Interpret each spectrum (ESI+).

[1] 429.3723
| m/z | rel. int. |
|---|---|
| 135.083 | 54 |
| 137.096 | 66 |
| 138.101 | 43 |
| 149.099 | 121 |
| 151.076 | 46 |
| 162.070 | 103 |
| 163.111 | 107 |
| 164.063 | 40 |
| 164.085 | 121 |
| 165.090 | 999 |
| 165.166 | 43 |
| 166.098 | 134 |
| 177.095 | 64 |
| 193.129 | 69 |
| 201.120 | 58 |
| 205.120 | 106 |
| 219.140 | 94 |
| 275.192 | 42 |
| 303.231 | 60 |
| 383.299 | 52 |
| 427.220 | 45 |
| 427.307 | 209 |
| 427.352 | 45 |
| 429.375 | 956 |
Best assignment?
The ion is C29H49O2+. Retention time: 9.5 min.
Peaks:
  137.096: C9H13O+
  151.076: C9H11O2+
  163.111: C11H15O+
  165.090: C10H13O2+
  166.098: C10H14O2+•
  303.231: C20H31O2+ loss of C9H18
  429.375: precursor

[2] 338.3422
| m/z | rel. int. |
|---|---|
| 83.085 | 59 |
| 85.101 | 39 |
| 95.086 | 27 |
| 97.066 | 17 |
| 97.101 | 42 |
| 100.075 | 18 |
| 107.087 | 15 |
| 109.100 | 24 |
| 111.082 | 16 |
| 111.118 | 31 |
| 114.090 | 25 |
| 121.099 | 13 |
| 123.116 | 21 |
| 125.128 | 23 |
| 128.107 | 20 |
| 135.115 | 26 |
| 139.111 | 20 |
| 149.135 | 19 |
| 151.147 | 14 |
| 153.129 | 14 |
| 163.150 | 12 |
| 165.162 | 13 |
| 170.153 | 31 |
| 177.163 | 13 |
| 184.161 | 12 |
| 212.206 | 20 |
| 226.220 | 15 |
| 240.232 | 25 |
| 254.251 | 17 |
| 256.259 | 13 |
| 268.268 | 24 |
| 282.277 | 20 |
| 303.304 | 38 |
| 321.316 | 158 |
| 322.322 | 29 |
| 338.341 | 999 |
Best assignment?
Ion C22H44NO+, likely [M+H]+ of C22H43NO; structure open. Class: Fatty Acyls. Retention time: 8.3 min.
Peaks:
  83.085: C6H11+
  85.101: C6H13+
  95.086: C7H11+
  97.066: C6H9O+
  97.101: C7H13+
  100.075: C5H10NO+
  107.087: C8H11+
  109.100: C8H13+
  114.090: C6H12NO+
  123.116: C9H15+
  128.107: C7H14NO+
  139.111: C9H15O+ loss of C13H29N
  151.147: C11H19+ loss of C11H25NO
  170.153: C10H20NO+ loss of C12H24
  177.163: C13H21+ loss of C9H23NO
  240.232: C15H30NO+ loss of C7H14
  303.304: C22H39+ loss of H2O + NH3
  321.316: C22H41O+ loss of NH3
  338.341: precursor

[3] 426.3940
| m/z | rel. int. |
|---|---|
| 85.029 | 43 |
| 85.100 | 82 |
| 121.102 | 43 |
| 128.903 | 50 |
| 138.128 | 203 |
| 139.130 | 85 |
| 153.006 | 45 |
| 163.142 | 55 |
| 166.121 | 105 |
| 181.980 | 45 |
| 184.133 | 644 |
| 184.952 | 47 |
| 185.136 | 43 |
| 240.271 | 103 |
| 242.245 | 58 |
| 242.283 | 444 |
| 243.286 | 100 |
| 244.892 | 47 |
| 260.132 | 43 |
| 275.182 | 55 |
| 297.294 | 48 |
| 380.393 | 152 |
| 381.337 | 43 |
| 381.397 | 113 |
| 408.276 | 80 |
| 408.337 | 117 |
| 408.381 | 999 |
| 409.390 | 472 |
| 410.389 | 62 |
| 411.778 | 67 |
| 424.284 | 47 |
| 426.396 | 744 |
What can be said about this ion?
Ion C26H52NO3+, likely [M+H]+ of C26H51NO3; structure open. Class: Fatty Acyls. Retention time: 7.7 min.
Possible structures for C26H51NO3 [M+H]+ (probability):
  18% CCCCCCCCCCCCCCCCNC(=O)CCCCCCCCC(=O)O (in silico)
  82% other
Peaks:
  85.029: C4H5O2+
  121.102: C9H13+
  138.128: C9H16N+
  166.121: C10H16NO+
  184.133: C10H18NO2+
  242.283: C16H36N+ loss of C10H16O3
  381.337: C24H45O3+ loss of C2H7N
  408.381: C26H50NO2+ loss of H2O
  426.396: precursor

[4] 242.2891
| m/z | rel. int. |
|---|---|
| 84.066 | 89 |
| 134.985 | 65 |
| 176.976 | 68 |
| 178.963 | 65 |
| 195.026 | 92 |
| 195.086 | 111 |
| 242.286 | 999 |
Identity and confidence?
Unassigned. Retention time: 7.3 min.

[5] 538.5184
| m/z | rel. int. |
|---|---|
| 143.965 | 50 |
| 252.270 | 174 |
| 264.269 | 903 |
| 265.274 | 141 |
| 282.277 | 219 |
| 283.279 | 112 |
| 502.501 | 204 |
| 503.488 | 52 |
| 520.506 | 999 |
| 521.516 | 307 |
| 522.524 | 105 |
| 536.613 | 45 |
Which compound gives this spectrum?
Lipid: Cer 18:1;O2/16:0 (C34H67NO3, [M+H]+). Retention time: 9.7 min.
Peaks:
  252.270: C17H34N+
  264.269: C18H34N+
  282.277: C18H36NO+
  502.501: C34H64NO+ loss of 2 H2O
  520.506: C34H66NO2+ loss of H2O

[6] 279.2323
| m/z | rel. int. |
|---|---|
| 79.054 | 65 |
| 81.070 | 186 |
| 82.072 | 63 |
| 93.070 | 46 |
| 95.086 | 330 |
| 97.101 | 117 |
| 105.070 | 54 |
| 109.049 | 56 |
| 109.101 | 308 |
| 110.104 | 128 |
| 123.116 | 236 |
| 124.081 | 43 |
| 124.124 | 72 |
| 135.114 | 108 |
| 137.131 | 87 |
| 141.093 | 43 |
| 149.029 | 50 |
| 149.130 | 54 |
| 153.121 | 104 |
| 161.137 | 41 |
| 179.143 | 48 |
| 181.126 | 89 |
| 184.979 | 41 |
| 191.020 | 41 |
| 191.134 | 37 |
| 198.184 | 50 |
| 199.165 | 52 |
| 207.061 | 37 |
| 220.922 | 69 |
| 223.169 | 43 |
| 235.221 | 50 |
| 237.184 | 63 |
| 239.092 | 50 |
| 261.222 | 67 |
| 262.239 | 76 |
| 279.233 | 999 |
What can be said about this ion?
The ion is C18H31O2+. Retention time: 6.8 min.
Peaks:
  79.054: C6H7+
  81.070: C6H9+ loss of C12H22O2
  93.070: C7H9+ loss of C11H22O2
  95.086: C7H11+ loss of C11H20O2
  97.101: C7H13+ loss of C11H18O2
  105.070: C8H9+ loss of C10H22O2
  109.101: C8H13+ loss of C10H18O2
  123.116: C9H15+ loss of C9H16O2
  137.131: C10H17+ loss of C8H14O2
  179.143: C12H19O+ loss of C6H12O
  223.169: C14H23O2+ loss of C4H8
  237.184: C15H25O2+ loss of C3H6
  261.222: C18H29O+ loss of H2O
  279.233: precursor

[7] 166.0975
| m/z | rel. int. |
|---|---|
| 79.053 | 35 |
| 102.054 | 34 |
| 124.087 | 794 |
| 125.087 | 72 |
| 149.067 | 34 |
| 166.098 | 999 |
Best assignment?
Ion C8H12N3O+, likely [M+H]+ of C8H11N3O; structure open. Class: Organonitrogen compounds. Retention time: 9.9 min.
Possible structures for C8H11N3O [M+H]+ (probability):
  8% N-(2,5-dimethylpyrimidin-4-yl)acetamide, CC(=O)Nc1nc(C)ncc1C (in silico)
  6% N-(2,6-dimethylpyrimidin-4-yl)acetamide, CC(=O)Nc1cc(C)nc(C)n1 (in silico)
  6% N-(4,6-dimethylpyrimidin-2-yl)acetamide, CC(=O)Nc1nc(C)cc(C)n1
  80% other
Peaks:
  79.053: C6H7+ loss of C2H5N3O
  124.087: C6H10N3+ loss of C2H2O
  166.098: precursor

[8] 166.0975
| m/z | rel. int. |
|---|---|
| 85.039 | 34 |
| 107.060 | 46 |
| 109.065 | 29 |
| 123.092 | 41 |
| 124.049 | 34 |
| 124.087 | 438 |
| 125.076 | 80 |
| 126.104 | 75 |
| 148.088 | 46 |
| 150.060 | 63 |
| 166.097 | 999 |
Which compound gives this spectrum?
Ion C8H12N3O+, likely [M+H]+ of C8H11N3O; structure open. Retention time: 8.5 min.
Possible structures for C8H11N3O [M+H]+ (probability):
  26% N-(1H-imidazol-2-yl)-3-methylbut-2-enamide, CC(C)=CC(=O)Nc1ncc[nH]1
  8% N-(4,6-dimethylpyrimidin-2-yl)acetamide, CC(=O)Nc1nc(C)cc(C)n1
  66% other
Peaks:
  85.039: C3H5N2O+ loss of C5H7N
  107.060: C6H7N2+ loss of C2H5NO
  109.065: C7H9O+ loss of CH3N3
  123.092: C7H11N2+ loss of HNCO
  124.087: C6H10N3+ loss of C2H2O
  166.097: precursor

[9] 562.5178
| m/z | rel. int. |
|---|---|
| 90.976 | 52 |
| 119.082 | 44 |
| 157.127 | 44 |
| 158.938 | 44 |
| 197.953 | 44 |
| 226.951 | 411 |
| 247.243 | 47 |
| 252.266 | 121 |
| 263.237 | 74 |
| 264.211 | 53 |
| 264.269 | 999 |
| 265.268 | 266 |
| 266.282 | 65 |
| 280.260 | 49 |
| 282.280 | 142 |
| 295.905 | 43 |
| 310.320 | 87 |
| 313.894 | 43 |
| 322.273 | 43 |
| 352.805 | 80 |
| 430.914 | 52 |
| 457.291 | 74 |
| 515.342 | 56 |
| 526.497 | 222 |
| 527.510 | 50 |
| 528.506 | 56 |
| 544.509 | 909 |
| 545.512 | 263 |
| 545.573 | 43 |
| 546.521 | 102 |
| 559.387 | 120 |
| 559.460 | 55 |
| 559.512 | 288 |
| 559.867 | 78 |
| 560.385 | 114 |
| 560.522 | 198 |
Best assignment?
[M+H]+ of Cer 18:1;O2/18:2, C36H67NO3 (rule-based lipid annotation). Retention time: 9.4 min.
Peaks:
  247.243: C18H31+
  263.237: C18H31O+
  264.269: C18H34N+
  266.282: C18H36N+
  282.280: C18H36NO+
  322.273: C20H36NO2+
  526.497: C36H64NO+ loss of 2 H2O
  544.509: C36H66NO2+ loss of H2O

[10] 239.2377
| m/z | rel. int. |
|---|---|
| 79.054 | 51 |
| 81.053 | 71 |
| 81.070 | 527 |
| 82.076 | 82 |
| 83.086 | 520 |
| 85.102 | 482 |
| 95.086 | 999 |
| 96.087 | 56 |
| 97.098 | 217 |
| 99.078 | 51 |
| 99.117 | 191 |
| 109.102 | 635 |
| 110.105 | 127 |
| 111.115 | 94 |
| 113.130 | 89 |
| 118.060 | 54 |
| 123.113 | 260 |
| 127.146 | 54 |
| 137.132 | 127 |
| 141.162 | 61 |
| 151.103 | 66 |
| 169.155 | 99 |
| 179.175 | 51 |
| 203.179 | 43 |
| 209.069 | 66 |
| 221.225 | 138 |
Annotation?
The ion is C16H31O+. Class: Fatty Acyls. Retention time: 7.5 min.
Peaks:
  79.054: C6H7+ loss of C10H24O
  81.070: C6H9+ loss of C10H22O
  83.086: C6H11+ loss of C10H20O
  85.102: C6H13+ loss of C10H18O
  95.086: C7H11+ loss of C9H20O
  99.117: C7H15+ loss of C9H16O
  109.102: C8H13+ loss of C8H18O
  137.132: C10H17+ loss of C6H14O
  221.225: C16H29+ loss of H2O

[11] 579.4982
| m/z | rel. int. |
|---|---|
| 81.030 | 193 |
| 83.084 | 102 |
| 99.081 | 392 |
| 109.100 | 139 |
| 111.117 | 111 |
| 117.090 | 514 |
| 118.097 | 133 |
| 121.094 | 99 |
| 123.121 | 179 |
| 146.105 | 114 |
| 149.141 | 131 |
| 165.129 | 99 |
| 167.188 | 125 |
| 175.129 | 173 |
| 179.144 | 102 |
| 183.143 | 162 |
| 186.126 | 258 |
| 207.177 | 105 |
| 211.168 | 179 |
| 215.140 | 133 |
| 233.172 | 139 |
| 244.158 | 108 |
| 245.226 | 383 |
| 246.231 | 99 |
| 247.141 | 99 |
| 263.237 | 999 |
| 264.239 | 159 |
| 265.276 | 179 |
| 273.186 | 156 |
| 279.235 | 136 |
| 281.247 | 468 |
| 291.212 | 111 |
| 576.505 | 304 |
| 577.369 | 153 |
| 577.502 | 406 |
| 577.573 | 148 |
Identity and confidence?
The ion is C36H67O5+. Retention time: 8.8 min.
Possible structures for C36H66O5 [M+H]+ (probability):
  7% CCCCCCC(O)CC=CCCCCCCCC(=O)OC(CC=CCCCCCCCC(=O)O)CCCCCC
  4% CCCCCC=CCCC(CCCCCCCC(=O)O)OC(CCC=CCCCCC)CCCCCCCC(=O)O
  4% CCCCCCC(O)CC=CCCCCCCCC(=O)OC(=O)CCCCCCCC=CCC(O)CCCCCC
  85% other
Peaks:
  99.081: C6H11O+
  109.100: C8H13+
  111.117: C8H15+
  117.090: C6H13O2+
  211.168: C13H23O2+
  245.226: C18H29+
  263.237: C18H31O+
  273.186: C18H25O2+
  281.247: C18H33O2+
  291.212: C22H27+

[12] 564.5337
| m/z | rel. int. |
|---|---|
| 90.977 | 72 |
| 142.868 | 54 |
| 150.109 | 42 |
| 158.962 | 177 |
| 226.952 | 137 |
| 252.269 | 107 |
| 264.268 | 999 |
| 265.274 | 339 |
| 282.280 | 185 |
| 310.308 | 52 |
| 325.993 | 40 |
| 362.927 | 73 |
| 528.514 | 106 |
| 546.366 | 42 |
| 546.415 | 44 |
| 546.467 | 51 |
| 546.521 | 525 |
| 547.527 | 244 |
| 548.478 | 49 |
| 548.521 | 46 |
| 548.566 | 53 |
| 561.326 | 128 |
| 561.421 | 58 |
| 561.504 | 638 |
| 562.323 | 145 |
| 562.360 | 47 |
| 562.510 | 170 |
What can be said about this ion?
Cer 18:1;O2/18:1, C36H69NO3, [M+H]+; ceramide by its class-specific fragments. Retention time: 9.8 min.
Peaks:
  252.269: C17H34N+
  264.268: C18H34N+
  282.280: C18H36NO+
  528.514: C36H66NO+ loss of 2 H2O
  546.521: C36H68NO2+ loss of H2O

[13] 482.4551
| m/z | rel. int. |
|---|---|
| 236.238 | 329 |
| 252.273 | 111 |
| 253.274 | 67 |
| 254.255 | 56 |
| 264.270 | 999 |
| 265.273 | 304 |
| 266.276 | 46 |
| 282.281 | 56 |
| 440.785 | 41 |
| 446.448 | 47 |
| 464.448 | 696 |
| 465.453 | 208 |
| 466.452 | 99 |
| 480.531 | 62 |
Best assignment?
[M+H]+ of Cer 30:1;O2, C30H59NO3 (rule-based lipid annotation). Retention time: 8.7 min.
Peaks:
  236.238: C16H30N+
  464.448: C30H58NO2+ loss of H2O

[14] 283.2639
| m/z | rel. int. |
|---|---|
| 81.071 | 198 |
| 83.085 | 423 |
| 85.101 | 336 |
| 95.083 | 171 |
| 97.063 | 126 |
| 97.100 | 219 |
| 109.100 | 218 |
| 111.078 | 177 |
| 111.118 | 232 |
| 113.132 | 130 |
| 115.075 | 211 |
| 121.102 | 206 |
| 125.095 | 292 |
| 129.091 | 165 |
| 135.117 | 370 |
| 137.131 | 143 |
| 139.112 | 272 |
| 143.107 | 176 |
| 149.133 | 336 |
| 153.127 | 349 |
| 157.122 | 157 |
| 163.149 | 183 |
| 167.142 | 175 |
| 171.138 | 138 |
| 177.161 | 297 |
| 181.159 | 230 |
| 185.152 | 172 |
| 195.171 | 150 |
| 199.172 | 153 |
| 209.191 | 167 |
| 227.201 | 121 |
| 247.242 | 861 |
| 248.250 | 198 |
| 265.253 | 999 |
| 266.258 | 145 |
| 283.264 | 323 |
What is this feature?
The ion is C18H35O2+. Retention time: 7.6 min.
Peaks:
  81.071: C6H9+
  83.085: C6H11+
  85.101: C6H13+ loss of C12H22O2
  97.100: C7H13+ loss of C11H22O2
  109.100: C8H13+ loss of C10H22O2
  111.118: C8H15+ loss of C10H20O2
  113.132: C8H17+ loss of C10H18O2
  115.075: C6H11O2+ loss of C12H24
  121.102: C9H13+ loss of C9H22O2
  125.095: C8H13O+ loss of C10H22O
  129.091: C7H13O2+ loss of C11H22
  135.117: C10H15+ loss of C8H20O2
  139.112: C9H15O+ loss of C9H20O
  143.107: C8H15O2+ loss of C10H20
  149.133: C11H17+ loss of C7H18O2
  153.127: C10H17O+ loss of C8H18O
  157.122: C9H17O2+ loss of C9H18
  167.142: C11H19O+ loss of C7H16O
  171.138: C10H19O2+ loss of C8H16
  181.159: C12H21O+ loss of C6H14O
  209.191: C14H25O+ loss of C4H10O
  227.201: C14H27O2+ loss of C4H8
  247.242: C18H31+ loss of 2 H2O
  265.253: C18H33O+ loss of H2O
  283.264: precursor

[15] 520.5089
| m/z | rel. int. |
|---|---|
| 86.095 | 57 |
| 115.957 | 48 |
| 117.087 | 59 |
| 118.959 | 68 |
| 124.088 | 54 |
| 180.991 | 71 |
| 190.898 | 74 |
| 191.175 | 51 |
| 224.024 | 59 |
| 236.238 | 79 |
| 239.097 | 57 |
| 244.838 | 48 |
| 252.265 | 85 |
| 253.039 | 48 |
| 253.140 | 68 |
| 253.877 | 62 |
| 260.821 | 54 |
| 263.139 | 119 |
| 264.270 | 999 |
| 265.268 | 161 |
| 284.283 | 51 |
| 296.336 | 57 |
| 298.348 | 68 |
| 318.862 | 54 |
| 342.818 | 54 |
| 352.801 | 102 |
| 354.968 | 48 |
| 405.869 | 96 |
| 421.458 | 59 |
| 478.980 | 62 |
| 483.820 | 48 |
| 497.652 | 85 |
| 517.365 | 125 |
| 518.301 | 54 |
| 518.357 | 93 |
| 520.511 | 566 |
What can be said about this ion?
Head-group and chain ions give ceramide: Cer 18:1;O2/16:0, C34H67NO3, [M+H-H2O]+. Retention time: 8.9 min.
Peaks:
  236.238: C16H30N+
  298.348: C20H44N+
  520.511: precursor

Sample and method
Organism or sample type: Homo sapiens
Acquired on: impact
Study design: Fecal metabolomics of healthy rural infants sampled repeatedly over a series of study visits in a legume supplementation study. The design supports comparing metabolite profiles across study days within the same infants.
Sample metadata: clinical group: healthy; material: feces; time: day 2; method: C18 reverse phase, ESI positive, Maxis Impact HD; extract: ethanol-water (9:1)
Study: Malawi Legume Study
